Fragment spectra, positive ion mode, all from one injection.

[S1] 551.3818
104.107:53[C5H14NO+] 146.982:8 184.074:15[C10H11NNaO+] 346.333:3 492.308:100[C29H43NNaO4+ (C3H9N lost)] 551.382:12[C32H52N2NaO4+ precursor]
Assignment: Ion formula C32H52N2NaO4+; adduct and structure open. Another ion of the same compound would help confirm this. Estimated probability 0.94. Retention time: 469 s.

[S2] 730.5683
97.101:8[C7H13+] 99.117:5[C7H15+] 111.117:4 117.091:12[C6H13O2+] 131.070:4[C6H11O3+] 133.086:100[C6H13O3+] 135.102:3 175.096:3 177.112:25[C8H17O4+] 211.241:4
Assignment: C37H80NO12+; most likely C37H76O12 as [M+NH4]+. No structure assigned. Estimated probability 0.91. Retention time: 548 s.
Structure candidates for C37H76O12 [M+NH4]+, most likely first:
- CCCCCCCCCCCCCCCOCCOCCOCCOCCOCCOCCOCCOCCOCCOCCOCCO: 0.51
- not listed: 0.49

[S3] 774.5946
97.101:10[C7H13+] 111.117:5[C8H15+] 117.091:15[C6H13O2+] 131.071:5[C6H11O3+] 133.086:100[C6H13O3+] 135.102:3 175.098:4 177.112:26[C8H17O4+] 184.074:4 211.243:3
Assignment: C39H84NO13+; most likely C39H80O13 as [M+NH4]+. No structure assigned. Estimated probability 0.96. Retention time: 542 s.
Structure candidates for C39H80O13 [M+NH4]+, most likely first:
- CCCCCCCCCCCCCCCOCCOCCOCCOCCOCCOCCOCCOCCOCCOCCOCCOCCO: 0.48
- not listed: 0.52

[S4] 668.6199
283.264:98[C18H35O2+] 311.295:100[C20H39O2+] 668.620:21[C41H82NO5+ precursor]
Assignment: Ion formula C41H82NO5+; adduct and structure open. Estimated probability 0.96. Retention time: 1408 s.

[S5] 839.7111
535.485:11[C36H64NaO+] 543.424:5 549.513:10 555.479:12[C37H63O3+] 556.686:3 557.477:70[C33H65O6+] 558.496:8 559.513:9 561.504:11 563.549:11 569.487:13 571.506:75[C36H68NaO3+] 572.503:9 575.541:5[C38H71O3+] 577.509:4 583.485:95 584.505:10 585.511:100[C35H69O6+] 586.501:12 589.593:5[C40H77O2+] 597.496:41 598.492:5 599.512:19 601.556:9 611.514:38 612.491:5 613.537:4 792.588:5
Assignment: Ion formula probably C52H96NaO6+. Retention time: 1657 s.

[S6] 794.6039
95.086:8[C7H11+] 97.101:20[C7H13+] 109.101:5[C8H13+] 111.117:14[C8H15+] 120.966:13 123.117:3 125.133:5[C9H17+] 146.982:89[C2H5NaO4P+] 164.009:19[C2H8NNaO4P+] 184.074:99 307.300:4 589.557:60[C39H73O3+] 611.539:38 630.556:10 631.558:6 652.537:14 653.549:28 735.532:100[C41H77NaO7P+ (C3H9N lost)] 794.606:12[C44H86NNaO7P+ precursor]
Assignment: Ion formula C44H86NNaO7P+; adduct and structure open. Estimated probability 0.96. Retention time: 1309 s.

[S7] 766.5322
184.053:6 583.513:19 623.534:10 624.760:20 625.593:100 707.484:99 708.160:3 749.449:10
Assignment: Unknown. Retention time: 1091 s.

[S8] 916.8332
577.660:3 589.579:15 591.500:3 603.527:54 615.563:5 617.588:100[C41H77O3+] 629.570:4 631.627:13 643.664:5 899.915:37
Assignment: C58H110NO6+; most likely C58H106O6 as [M+NH4]+. No structure assigned. Estimated probability 1.00. Retention time: 1709 s.

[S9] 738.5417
95.086:6[C7H11+] 97.065:4[C6H9O+] 97.101:4[C7H13+] 109.101:4[C8H13+] 120.966:30 121.101:5[C9H13+] 135.117:5[C10H15+] 145.998:7[C2H6NNaO3P+] 164.009:52[C2H8NNaO4P+] 236.238:6[C16H30N+] 252.269:10[C17H34N+] 264.269:100[C18H34N+] 282.280:10[C18H36NO+] 293.285:14[C20H37O+] 307.300:5[C21H39O+] 427.221:3 441.239:11[C21H39NaO6P+] 558.562:3 560.578:5[C38H74NO+] 575.541:17[C38H71O3+] 576.573:3 597.523:14[C38H70NaO3+] 695.500:49[C38H73NaO7P+ (C2H5N lost)] 738.537:7[C40H78NNaO7P+ precursor]
Assignment: C40H78NNaO7P+; most likely C40H78NO7P as [M+Na]+. No structure assigned. Estimated probability 0.90. Retention time: 1358 s.

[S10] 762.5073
91.054:9[C7H7+] 93.070:7[C7H9+] 95.086:12[C7H11+] 97.102:3 105.070:5[C8H9+] 107.086:5[C8H11+] 109.101:6[C8H13+] 117.070:6[C9H9+] 119.086:7[C9H11+] 121.101:8[C9H13+] 123.117:4 131.086:10[C10H11+] 133.102:4[C10H13+] 135.117:7[C10H15+] 137.133:3 145.102:4 149.133:4 184.074:37[C5H15NO4P+] 219.212:4 237.222:11[C16H29O+] 311.259:9[C19H35O3+] 354.280:5[C24H36NO+] 385.274:6[C25H37O3+] 578.568:3 621.489:100[C41H65O4+]
Assignment: Ion formula C43H73NO8P+; adduct and structure open. Estimated probability 1.00. Retention time: 1019 s.

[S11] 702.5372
97.101:6[C7H13+] 99.117:3 111.117:5[C8H15+] 117.091:13[C6H13O2+] 127.149:3 131.071:4[C6H11O3+] 133.086:100[C6H13O3+] 177.112:31[C8H17O4+] 183.212:3 221.139:3
Assignment: C35H76NO12+; most likely C35H72O12 as [M+NH4]+. No structure assigned. Class: Organooxygen compounds. Estimated probability 0.97. Retention time: 462 s.
Structure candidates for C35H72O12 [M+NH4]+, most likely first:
- CCCCCCCCCCCCCOCCOCCOCCOCCOCCOCCOCCOCCOCCOCCOCCO: 0.26
- CC(C)CCCCCCCCCCOCCOCCOCCOCCOCCOCCOCCOCCOCCOCCOCCO: 0.11
- not listed: 0.63

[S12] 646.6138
92.882:6 100.012:6 103.044:6 107.929:6 116.026:6 173.133:6[C13H17+] 174.974:6 190.165:6 191.227:6 192.805:6 218.032:7 250.254:14 262.253:100[C18H32N+] 264.269:11[C18H34N+] 280.264:20[C18H34NO+] 302.213:6 330.332:8 425.073:9 435.697:7 508.557:7 522.300:7 579.135:7
Assignment: C42H80NO3+; most likely C42H79NO3 as [M+H]+. No structure assigned. Estimated probability 1.00. Retention time: 1429 s.

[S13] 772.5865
95.086:7[C7H11+] 97.101:5[C7H13+] 109.101:5[C8H13+] 111.117:3 121.101:3 135.117:3 184.074:52[C5H15NO4P+] 265.253:8[C18H33O+] 293.284:8[C20H37O+] 339.290:3 367.321:3 631.567:100[C41H75O4+]
Assignment: Ion formula C43H83NO8P+; adduct and structure open. Estimated probability 1.00. Retention time: 1347 s.

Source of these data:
Source: Homo sapiens
Mass spectrometer: LTQ Orbitrap Velos
Time: 48 h
Strain: HEK293T
Material: cells
Treatment: viral protein E plasmid
Data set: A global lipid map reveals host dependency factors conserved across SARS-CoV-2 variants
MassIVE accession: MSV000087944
